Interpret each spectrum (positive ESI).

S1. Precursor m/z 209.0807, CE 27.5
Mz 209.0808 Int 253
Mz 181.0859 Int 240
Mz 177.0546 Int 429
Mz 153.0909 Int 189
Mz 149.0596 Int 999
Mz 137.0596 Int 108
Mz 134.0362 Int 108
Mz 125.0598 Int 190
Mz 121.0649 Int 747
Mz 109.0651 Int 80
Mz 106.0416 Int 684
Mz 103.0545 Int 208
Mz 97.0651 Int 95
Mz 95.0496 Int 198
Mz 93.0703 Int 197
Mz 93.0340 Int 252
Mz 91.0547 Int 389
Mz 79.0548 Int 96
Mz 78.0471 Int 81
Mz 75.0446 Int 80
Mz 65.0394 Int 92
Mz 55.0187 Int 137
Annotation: Ion formula C11H13O4+; adduct and structure open. (p = 1.00).
Assigned peaks: 209.0808 C11H13O4+ (precursor); 181.0859 C10H13O3+; 177.0546 C10H9O3+; 153.0909 C9H13O2+; 149.0596 C9H9O2+; 137.0596 C8H9O2+; 134.0362 C8H6O2+•; 125.0598 C7H9O2+; 121.0649 C8H9O+; 109.0651 C7H9O+; 106.0416 C7H6O+•; 103.0545 C8H7+; 97.0651 C6H9O+; 95.0496 C6H7O+; 93.0703 C7H9+; 93.0340 C6H5O+; 91.0547 C7H7+; 79.0548 C6H7+; 75.0446 C3H7O2+; 65.0394 C5H5+; 55.0187 C3H3O+

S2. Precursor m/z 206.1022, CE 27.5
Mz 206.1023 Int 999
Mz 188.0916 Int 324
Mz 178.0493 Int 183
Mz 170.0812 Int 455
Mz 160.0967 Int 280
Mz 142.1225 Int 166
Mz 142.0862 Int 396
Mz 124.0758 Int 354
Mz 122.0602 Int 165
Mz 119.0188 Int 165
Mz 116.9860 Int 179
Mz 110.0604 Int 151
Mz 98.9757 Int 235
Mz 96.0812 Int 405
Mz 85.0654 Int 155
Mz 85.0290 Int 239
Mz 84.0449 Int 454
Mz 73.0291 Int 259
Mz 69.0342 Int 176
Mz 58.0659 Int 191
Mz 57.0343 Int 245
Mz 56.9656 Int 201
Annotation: C8H16NO5+; most likely C8H15NO5 as [M+H]+. No structure assigned. (p = 0.93).
Assigned peaks: 206.1023 C8H16NO5+ (precursor); 188.0916 C8H14NO4+; 170.0812 C8H12NO3+; 160.0967 C7H14NO3+; 142.0862 C7H12NO2+; 124.0758 C7H10NO+; 122.0602 C7H8NO+; 110.0604 C6H8NO+; 96.0812 C6H10N+; 85.0654 C5H9O+; 85.0290 C4H5O2+; 84.0449 C4H6NO+; 73.0291 C3H5O2+; 69.0342 C4H5O+; 58.0659 C3H8N+; 57.0343 C3H5O+

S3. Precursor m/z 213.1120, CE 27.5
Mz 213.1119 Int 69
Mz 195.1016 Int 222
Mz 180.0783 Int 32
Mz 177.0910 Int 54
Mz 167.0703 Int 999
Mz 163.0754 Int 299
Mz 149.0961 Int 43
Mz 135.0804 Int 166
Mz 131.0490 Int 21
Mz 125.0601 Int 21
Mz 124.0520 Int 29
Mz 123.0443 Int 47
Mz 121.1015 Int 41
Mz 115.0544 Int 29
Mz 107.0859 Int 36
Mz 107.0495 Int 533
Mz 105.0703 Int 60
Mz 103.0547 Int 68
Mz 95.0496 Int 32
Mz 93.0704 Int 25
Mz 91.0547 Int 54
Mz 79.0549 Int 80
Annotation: Ion formula C11H17O4+; adduct and structure open. Likely class: Phenols. (p = 1.00).
Assigned peaks: 213.1119 C11H17O4+ (precursor); 195.1016 C11H15O3+; 177.0910 C11H13O2+; 167.0703 C9H11O3+; 163.0754 C10H11O2+; 149.0961 C10H13O+; 135.0804 C9H11O+; 123.0443 C7H7O2+; 121.1015 C9H13+; 107.0495 C7H7O+; 105.0703 C8H9+; 103.0547 C8H7+; 91.0547 C7H7+; 79.0549 C6H7+

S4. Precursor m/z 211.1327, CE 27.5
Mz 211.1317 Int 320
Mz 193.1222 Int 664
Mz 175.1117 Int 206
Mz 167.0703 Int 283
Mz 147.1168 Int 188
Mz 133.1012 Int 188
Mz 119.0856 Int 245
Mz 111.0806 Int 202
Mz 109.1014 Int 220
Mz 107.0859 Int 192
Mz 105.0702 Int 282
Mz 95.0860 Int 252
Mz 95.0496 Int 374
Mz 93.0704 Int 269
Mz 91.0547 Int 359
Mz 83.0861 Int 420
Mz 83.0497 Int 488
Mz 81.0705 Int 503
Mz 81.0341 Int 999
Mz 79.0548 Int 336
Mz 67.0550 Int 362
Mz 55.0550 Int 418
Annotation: Ion formula C12H19O3+; adduct and structure open. (p = 1.00).
Ranked candidates for C12H18O3 [M+H]+: 2-furan-octanoic acid, O=C(O)CCCCCCCc1ccco1 (47%); not listed (53%)
Assigned peaks: 211.1317 C12H19O3+ (precursor); 193.1222 C12H17O2+; 175.1117 C12H15O+; 167.0703 C9H11O3+; 147.1168 C11H15+; 133.1012 C10H13+; 119.0856 C9H11+; 111.0806 C7H11O+; 109.1014 C8H13+; 107.0859 C8H11+; 105.0702 C8H9+; 95.0860 C7H11+; 95.0496 C6H7O+; 93.0704 C7H9+; 91.0547 C7H7+; 83.0861 C6H11+; 83.0497 C5H7O+; 81.0705 C6H9+; 81.0341 C5H5O+; 79.0548 C6H7+; 67.0550 C5H7+; 55.0550 C4H7+

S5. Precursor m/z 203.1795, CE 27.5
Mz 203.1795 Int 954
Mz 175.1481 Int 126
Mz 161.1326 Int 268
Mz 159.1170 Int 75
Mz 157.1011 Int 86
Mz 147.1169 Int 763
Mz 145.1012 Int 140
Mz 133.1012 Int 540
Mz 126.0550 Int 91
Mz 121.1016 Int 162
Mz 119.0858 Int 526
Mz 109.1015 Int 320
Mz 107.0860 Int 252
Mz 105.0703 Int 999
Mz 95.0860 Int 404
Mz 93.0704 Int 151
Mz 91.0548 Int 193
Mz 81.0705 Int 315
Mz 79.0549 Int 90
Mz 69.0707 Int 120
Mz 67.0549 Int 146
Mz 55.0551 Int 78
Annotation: Ion formula C15H23+; adduct and structure open. (p = 1.00).
Assigned peaks: 203.1795 C15H23+ (precursor); 175.1481 C13H19+; 161.1326 C12H17+; 159.1170 C12H15+; 147.1169 C11H15+; 145.1012 C11H13+; 133.1012 C10H13+; 121.1016 C9H13+; 119.0858 C9H11+; 109.1015 C8H13+; 107.0860 C8H11+; 105.0703 C8H9+; 95.0860 C7H11+; 93.0704 C7H9+; 91.0548 C7H7+; 81.0705 C6H9+; 79.0549 C6H7+; 69.0707 C5H9+; 67.0549 C5H7+; 55.0551 C4H7+

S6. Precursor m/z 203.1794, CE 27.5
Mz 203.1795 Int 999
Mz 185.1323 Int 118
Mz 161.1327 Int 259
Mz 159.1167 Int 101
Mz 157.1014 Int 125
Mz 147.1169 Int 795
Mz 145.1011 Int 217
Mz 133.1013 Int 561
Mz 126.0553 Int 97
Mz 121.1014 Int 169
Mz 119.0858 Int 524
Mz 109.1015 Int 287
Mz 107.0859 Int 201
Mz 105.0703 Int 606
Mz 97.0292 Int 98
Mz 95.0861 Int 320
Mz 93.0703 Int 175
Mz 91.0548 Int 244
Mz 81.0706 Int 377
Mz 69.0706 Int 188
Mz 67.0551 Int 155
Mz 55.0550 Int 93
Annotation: Ion formula C15H23+; adduct and structure open. (p = 1.00).
Assigned peaks: 203.1795 C15H23+ (precursor); 161.1327 C12H17+; 159.1167 C12H15+; 147.1169 C11H15+; 145.1011 C11H13+; 133.1013 C10H13+; 121.1014 C9H13+; 119.0858 C9H11+; 109.1015 C8H13+; 107.0859 C8H11+; 105.0703 C8H9+; 95.0861 C7H11+; 93.0703 C7H9+; 91.0548 C7H7+; 81.0706 C6H9+; 69.0706 C5H9+; 67.0551 C5H7+; 55.0550 C4H7+

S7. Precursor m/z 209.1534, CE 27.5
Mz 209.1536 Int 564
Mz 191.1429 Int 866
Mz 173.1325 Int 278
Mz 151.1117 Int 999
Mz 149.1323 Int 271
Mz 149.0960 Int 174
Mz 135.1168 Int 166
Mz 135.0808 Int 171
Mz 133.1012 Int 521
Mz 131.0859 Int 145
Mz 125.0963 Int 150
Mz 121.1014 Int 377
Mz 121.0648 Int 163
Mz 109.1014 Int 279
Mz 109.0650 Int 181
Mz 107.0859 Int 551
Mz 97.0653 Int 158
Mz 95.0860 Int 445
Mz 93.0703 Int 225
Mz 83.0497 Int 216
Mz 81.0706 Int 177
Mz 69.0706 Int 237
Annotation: Ion formula C13H21O2+; adduct and structure open. (p = 1.00).
Assigned peaks: 209.1536 C13H21O2+ (precursor); 191.1429 C13H19O+; 173.1325 C13H17+; 151.1117 C10H15O+; 149.1323 C11H17+; 149.0960 C10H13O+; 135.1168 C10H15+; 135.0808 C9H11O+; 133.1012 C10H13+; 131.0859 C10H11+; 125.0963 C8H13O+; 121.1014 C9H13+; 121.0648 C8H9O+; 109.1014 C8H13+; 109.0650 C7H9O+; 107.0859 C8H11+; 97.0653 C6H9O+; 95.0860 C7H11+; 93.0703 C7H9+; 83.0497 C5H7O+; 81.0706 C6H9+; 69.0706 C5H9+

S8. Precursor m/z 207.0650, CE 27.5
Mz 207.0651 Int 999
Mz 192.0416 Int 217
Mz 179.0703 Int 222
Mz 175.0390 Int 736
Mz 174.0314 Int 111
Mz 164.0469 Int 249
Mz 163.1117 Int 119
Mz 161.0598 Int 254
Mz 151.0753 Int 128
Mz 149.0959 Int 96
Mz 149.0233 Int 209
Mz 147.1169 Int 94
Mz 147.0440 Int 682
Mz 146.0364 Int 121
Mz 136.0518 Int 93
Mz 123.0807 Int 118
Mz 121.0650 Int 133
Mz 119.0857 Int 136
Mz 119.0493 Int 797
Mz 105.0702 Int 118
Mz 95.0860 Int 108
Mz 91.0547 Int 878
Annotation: Ion formula C11H11O4+; adduct and structure open. Likely class: Cinnamic acids and derivatives. (p = 1.00).
Assigned peaks: 207.0651 C11H11O4+ (precursor); 192.0416 C10H8O4+•; 179.0703 C10H11O3+; 175.0390 C10H7O3+; 174.0314 C10H6O3+•; 164.0469 C9H8O3+•; 161.0598 C10H9O2+; 151.0753 C9H11O2+; 149.0233 C8H5O3+; 147.0440 C9H7O2+; 146.0364 C9H6O2+•; 136.0518 C8H8O2+•; 123.0807 C8H11O+; 121.0650 C8H9O+; 119.0857 C9H11+; 119.0493 C8H7O+; 105.0702 C8H9+; 91.0547 C7H7+

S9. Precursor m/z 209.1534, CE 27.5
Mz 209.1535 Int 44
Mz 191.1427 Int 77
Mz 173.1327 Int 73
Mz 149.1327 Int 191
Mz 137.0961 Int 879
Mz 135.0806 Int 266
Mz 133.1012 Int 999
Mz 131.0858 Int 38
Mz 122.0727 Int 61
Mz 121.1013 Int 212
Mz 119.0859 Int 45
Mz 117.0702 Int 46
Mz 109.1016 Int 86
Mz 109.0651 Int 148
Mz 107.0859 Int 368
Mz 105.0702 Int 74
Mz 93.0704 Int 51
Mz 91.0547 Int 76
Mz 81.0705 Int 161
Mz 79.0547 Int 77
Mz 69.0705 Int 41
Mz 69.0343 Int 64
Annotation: Ion formula C13H21O2+; adduct and structure open. (p = 1.00).
Ranked candidates for C13H20O2 [M+H]+: CC1=CC(=O)CC(C)(C)C1C=CC(C)O (35%); not listed (65%)
Assigned peaks: 209.1535 C13H21O2+ (precursor); 191.1427 C13H19O+; 173.1327 C13H17+; 149.1327 C11H17+; 137.0961 C9H13O+; 135.0806 C9H11O+; 133.1012 C10H13+; 121.1013 C9H13+; 119.0859 C9H11+; 109.1016 C8H13+; 109.0651 C7H9O+; 107.0859 C8H11+; 105.0702 C8H9+; 93.0704 C7H9+; 91.0547 C7H7+; 81.0705 C6H9+; 79.0547 C6H7+; 69.0705 C5H9+; 69.0343 C4H5O+

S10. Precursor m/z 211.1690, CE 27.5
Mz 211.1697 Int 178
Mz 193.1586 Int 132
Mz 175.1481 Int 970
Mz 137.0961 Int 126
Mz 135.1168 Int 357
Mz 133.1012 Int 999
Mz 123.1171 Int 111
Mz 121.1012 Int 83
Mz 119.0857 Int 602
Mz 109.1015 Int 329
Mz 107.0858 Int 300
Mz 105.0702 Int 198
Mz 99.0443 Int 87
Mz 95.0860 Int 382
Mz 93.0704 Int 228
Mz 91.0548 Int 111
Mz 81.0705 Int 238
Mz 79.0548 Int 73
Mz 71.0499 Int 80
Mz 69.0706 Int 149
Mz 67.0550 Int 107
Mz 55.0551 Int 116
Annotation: C13H23O2+; most likely C13H22O2 as [M+H]+. No structure assigned. (p = 0.92).
Assigned peaks: 211.1697 C13H23O2+ (precursor); 193.1586 C13H21O+; 175.1481 C13H19+; 137.0961 C9H13O+; 135.1168 C10H15+; 133.1012 C10H13+; 123.1171 C9H15+; 121.1012 C9H13+; 109.1015 C8H13+; 107.0858 C8H11+; 105.0702 C8H9+; 99.0443 C5H7O2+; 95.0860 C7H11+; 93.0704 C7H9+; 91.0548 C7H7+; 81.0705 C6H9+; 79.0548 C6H7+; 71.0499 C4H7O+; 69.0706 C5H9+; 67.0550 C5H7+; 55.0551 C4H7+

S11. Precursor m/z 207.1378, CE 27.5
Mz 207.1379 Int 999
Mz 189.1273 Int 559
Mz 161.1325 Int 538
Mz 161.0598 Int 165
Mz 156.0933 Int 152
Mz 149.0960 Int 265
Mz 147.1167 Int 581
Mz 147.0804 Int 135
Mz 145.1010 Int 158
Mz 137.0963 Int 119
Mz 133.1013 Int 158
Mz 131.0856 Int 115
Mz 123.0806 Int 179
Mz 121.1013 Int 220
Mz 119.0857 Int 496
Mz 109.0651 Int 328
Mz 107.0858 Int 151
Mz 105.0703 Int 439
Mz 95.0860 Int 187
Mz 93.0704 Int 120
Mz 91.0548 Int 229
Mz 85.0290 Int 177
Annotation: Ion formula C13H19O2+; adduct and structure open. (p = 1.00).
Assigned peaks: 207.1379 C13H19O2+ (precursor); 189.1273 C13H17O+; 161.1325 C12H17+; 156.0933 C12H12+•; 149.0960 C10H13O+; 147.1167 C11H15+; 147.0804 C10H11O+; 145.1010 C11H13+; 137.0963 C9H13O+; 133.1013 C10H13+; 131.0856 C10H11+; 123.0806 C8H11O+; 121.1013 C9H13+; 119.0857 C9H11+; 109.0651 C7H9O+; 107.0858 C8H11+; 105.0703 C8H9+; 95.0860 C7H11+; 93.0704 C7H9+; 91.0548 C7H7+; 85.0290 C4H5O2+

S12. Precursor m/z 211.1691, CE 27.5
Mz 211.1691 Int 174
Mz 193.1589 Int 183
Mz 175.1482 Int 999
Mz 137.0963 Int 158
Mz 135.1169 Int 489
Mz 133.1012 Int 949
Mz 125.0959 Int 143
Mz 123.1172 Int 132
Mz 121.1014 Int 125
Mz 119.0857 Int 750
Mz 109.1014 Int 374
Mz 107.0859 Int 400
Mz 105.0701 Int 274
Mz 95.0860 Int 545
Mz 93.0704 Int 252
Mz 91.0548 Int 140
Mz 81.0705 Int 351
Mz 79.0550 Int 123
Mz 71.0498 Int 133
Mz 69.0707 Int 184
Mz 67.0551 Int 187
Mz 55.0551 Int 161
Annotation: C13H23O2+; most likely C13H22O2 as [M+H]+. No structure assigned. (p = 0.91).
Assigned peaks: 211.1691 C13H23O2+ (precursor); 193.1589 C13H21O+; 175.1482 C13H19+; 137.0963 C9H13O+; 135.1169 C10H15+; 133.1012 C10H13+; 125.0959 C8H13O+; 123.1172 C9H15+; 121.1014 C9H13+; 109.1014 C8H13+; 107.0859 C8H11+; 105.0701 C8H9+; 95.0860 C7H11+; 93.0704 C7H9+; 91.0548 C7H7+; 81.0705 C6H9+; 79.0550 C6H7+; 71.0498 C4H7O+; 69.0707 C5H9+; 67.0551 C5H7+; 55.0551 C4H7+

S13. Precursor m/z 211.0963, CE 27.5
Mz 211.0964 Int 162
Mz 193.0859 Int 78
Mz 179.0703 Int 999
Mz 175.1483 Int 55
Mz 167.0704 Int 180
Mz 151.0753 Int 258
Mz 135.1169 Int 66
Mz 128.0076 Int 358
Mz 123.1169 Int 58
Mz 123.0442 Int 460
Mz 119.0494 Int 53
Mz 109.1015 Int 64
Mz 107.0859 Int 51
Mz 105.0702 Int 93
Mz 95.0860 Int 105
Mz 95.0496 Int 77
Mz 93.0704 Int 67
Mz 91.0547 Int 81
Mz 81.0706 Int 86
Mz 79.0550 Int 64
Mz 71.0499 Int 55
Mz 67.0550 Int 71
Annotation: Ion formula C11H15O4+; adduct and structure open. (p = 1.00).
Assigned peaks: 211.0964 C11H15O4+ (precursor); 193.0859 C11H13O3+; 179.0703 C10H11O3+; 167.0704 C9H11O3+; 151.0753 C9H11O2+; 123.1169 C9H15+; 123.0442 C7H7O2+; 119.0494 C8H7O+; 109.1015 C8H13+; 107.0859 C8H11+; 105.0702 C8H9+; 95.0860 C7H11+; 95.0496 C6H7O+; 93.0704 C7H9+; 91.0547 C7H7+; 81.0706 C6H9+; 79.0550 C6H7+; 71.0499 C4H7O+; 67.0550 C5H7+

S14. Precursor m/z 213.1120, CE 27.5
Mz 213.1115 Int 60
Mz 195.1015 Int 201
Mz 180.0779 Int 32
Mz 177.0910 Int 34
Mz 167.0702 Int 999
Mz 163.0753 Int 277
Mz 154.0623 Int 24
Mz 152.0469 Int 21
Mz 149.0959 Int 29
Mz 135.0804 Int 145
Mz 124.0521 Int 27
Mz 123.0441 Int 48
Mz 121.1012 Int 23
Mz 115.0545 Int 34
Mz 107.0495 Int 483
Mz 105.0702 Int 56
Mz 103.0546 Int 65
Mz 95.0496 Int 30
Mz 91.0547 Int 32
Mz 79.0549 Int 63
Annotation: Ion formula C11H17O4+; adduct and structure open. Likely class: Phenols. (p = 1.00).
Assigned peaks: 213.1115 C11H17O4+ (precursor); 195.1015 C11H15O3+; 167.0702 C9H11O3+; 163.0753 C10H11O2+; 135.0804 C9H11O+; 123.0441 C7H7O2+; 107.0495 C7H7O+; 105.0702 C8H9+; 103.0546 C8H7+; 79.0549 C6H7+

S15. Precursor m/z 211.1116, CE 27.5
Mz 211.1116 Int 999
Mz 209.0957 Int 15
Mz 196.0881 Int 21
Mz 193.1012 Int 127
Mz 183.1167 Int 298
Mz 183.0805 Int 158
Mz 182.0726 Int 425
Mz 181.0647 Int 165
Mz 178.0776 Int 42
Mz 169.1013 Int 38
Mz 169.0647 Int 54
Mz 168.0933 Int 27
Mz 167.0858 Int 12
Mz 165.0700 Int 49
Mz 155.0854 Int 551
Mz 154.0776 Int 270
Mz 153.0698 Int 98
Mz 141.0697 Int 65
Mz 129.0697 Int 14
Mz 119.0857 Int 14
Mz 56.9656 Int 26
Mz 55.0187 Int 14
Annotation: Ion formula C15H15O+; adduct and structure open. (p = 0.99).
Assigned peaks: 211.1116 C15H15O+ (precursor); 193.1012 C15H13+; 183.1167 C14H15+; 183.0805 C13H11O+; 182.0726 C13H10O+•; 181.0647 C13H9O+; 169.1013 C13H13+; 169.0647 C12H9O+; 165.0700 C13H9+; 155.0854 C12H11+; 154.0776 C12H10+•; 153.0698 C12H9+; 141.0697 C11H9+

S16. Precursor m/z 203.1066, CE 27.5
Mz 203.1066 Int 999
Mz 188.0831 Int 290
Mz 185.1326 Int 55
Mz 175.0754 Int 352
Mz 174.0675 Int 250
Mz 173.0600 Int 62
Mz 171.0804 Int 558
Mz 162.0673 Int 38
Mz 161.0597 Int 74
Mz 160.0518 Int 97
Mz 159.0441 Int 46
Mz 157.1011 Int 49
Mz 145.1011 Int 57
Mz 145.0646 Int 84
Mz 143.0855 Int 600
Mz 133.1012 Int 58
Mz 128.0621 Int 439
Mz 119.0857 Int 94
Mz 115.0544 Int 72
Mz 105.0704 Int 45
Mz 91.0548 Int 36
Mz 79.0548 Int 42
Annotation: Ion formula C13H15O2+; adduct and structure open. (p = 1.00).
Assigned peaks: 203.1066 C13H15O2+ (precursor); 188.0831 C12H12O2+•; 175.0754 C11H11O2+; 174.0675 C11H10O2+•; 173.0600 C11H9O2+; 171.0804 C12H11O+; 161.0597 C10H9O2+; 160.0518 C10H8O2+•; 159.0441 C10H7O2+; 157.1011 C12H13+; 145.1011 C11H13+; 145.0646 C10H9O+; 143.0855 C11H11+; 133.1012 C10H13+; 128.0621 C10H8+•; 119.0857 C9H11+; 115.0544 C9H7+; 105.0704 C8H9+; 91.0548 C7H7+; 79.0548 C6H7+

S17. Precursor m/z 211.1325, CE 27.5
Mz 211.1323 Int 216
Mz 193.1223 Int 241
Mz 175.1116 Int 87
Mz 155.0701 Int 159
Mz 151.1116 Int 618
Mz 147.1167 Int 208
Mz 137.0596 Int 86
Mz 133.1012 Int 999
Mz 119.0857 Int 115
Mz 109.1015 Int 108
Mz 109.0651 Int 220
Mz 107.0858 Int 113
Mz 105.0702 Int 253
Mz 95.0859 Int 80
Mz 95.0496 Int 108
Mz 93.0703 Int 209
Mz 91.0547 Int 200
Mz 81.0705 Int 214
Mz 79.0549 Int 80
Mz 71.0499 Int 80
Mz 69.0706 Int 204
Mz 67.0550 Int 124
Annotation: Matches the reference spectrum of Jasmonic acid. Formula C12H18O3, ion [M+H]+, structure C(=CCC)CC1C(=O)CCC1CC(=O)O. Class: Lipids and lipid-like molecules > Fatty Acyls.
Assigned peaks: 211.1323 C12H19O3+ (precursor); 193.1223 C12H17O2+; 175.1116 C12H15O+; 155.0701 C8H11O3+ from *CC1C(=O)CCC1CC(=O)O; 151.1116 C10H15O+ from *C1CCC(=O)C1CC=CCC; 147.1167 C11H15+; 137.0596 C8H9O2+; 133.1012 C10H13+; 119.0857 C9H11+; 109.1015 C8H13+; 109.0651 C7H9O+; 107.0858 C8H11+; 105.0702 C8H9+; 95.0859 C7H11+; 95.0496 C6H7O+; 93.0703 C7H9+; 91.0547 C7H7+; 81.0705 C6H9+; 79.0549 C6H7+; 71.0499 C4H7O+; 69.0706 C5H9+ from *CC=CCC; 67.0550 C5H7+

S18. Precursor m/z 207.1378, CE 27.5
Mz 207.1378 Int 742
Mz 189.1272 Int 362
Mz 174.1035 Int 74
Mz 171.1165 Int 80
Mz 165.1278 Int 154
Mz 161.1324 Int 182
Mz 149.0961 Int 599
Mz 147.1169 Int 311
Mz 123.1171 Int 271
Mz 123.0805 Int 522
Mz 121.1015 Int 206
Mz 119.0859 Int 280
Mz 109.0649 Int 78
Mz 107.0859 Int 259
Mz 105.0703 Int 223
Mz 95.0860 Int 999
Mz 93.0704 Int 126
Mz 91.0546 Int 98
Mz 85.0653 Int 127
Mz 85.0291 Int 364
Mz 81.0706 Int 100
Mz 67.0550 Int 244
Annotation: Ion formula C13H19O2+; adduct and structure open. (p = 1.00).
Ranked candidates for C13H18O2 [M+H]+: 4-Oxo-b-ionone, CC(=O)C=CC1=C(C)C(=O)CCC1(C)C (8%); 3,5,5-trimethyl-4-[(E)-3-oxobut-1-enyl]cyclohex-2-en-1-one, CC(=O)C=CC1C(C)=CC(=O)CC1(C)C (5%); not listed (87%)
Assigned peaks: 207.1378 C13H19O2+ (precursor); 189.1272 C13H17O+; 171.1165 C13H15+; 165.1278 C11H17O+; 161.1324 C12H17+; 149.0961 C10H13O+; 147.1169 C11H15+; 123.1171 C9H15+; 123.0805 C8H11O+; 121.1015 C9H13+; 119.0859 C9H11+; 109.0649 C7H9O+; 107.0859 C8H11+; 105.0703 C8H9+; 95.0860 C7H11+; 93.0704 C7H9+; 91.0546 C7H7+; 85.0653 C5H9O+; 85.0291 C4H5O2+; 81.0706 C6H9+; 67.0550 C5H7+

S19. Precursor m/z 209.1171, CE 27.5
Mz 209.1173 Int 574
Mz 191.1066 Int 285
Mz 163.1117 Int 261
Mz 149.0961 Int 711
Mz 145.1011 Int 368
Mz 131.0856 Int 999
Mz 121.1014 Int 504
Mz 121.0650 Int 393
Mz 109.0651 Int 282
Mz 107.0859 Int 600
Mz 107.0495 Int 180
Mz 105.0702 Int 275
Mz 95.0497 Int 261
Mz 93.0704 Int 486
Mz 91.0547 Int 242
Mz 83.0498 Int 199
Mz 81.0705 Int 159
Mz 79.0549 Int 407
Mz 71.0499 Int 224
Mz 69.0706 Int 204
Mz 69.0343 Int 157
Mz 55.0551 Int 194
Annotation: Ion formula C12H17O3+; adduct and structure open. (p = 1.00).
Assigned peaks: 209.1173 C12H17O3+ (precursor); 191.1066 C12H15O2+; 163.1117 C11H15O+; 149.0961 C10H13O+; 145.1011 C11H13+; 131.0856 C10H11+; 121.1014 C9H13+; 121.0650 C8H9O+; 109.0651 C7H9O+; 107.0859 C8H11+; 107.0495 C7H7O+; 105.0702 C8H9+; 95.0497 C6H7O+; 93.0704 C7H9+; 91.0547 C7H7+; 83.0498 C5H7O+; 81.0705 C6H9+; 79.0549 C6H7+; 71.0499 C4H7O+; 69.0706 C5H9+; 69.0343 C4H5O+; 55.0551 C4H7+

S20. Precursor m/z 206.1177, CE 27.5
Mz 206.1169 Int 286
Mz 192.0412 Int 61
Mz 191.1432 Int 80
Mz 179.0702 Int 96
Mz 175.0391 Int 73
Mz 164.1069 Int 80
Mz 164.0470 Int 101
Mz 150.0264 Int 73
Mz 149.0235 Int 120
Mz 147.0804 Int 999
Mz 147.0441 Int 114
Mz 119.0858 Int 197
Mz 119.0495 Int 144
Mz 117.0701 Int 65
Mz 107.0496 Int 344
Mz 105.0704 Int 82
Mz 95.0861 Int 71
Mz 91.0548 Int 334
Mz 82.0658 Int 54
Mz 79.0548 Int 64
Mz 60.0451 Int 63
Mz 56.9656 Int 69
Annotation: Ion formula C12H16NO2+; adduct and structure open. (p = 0.98).
Assigned peaks: 206.1169 C12H16NO2+ (precursor); 164.1069 C10H14NO+; 147.0804 C10H11O+; 147.0441 C9H7O2+; 119.0858 C9H11+; 119.0495 C8H7O+; 117.0701 C9H9+; 107.0496 C7H7O+; 105.0704 C8H9+; 95.0861 C7H11+; 91.0548 C7H7+; 82.0658 C5H8N+; 79.0548 C6H7+; 60.0451 C2H6NO+

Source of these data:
Study organism: Lespedeza thunbergii subsp. Formosa
Instrument: Q Exactive
Study: Reference metabolome of Lespedeza thunbergii subsp. Formosa, several tissues, redundant spectra removed
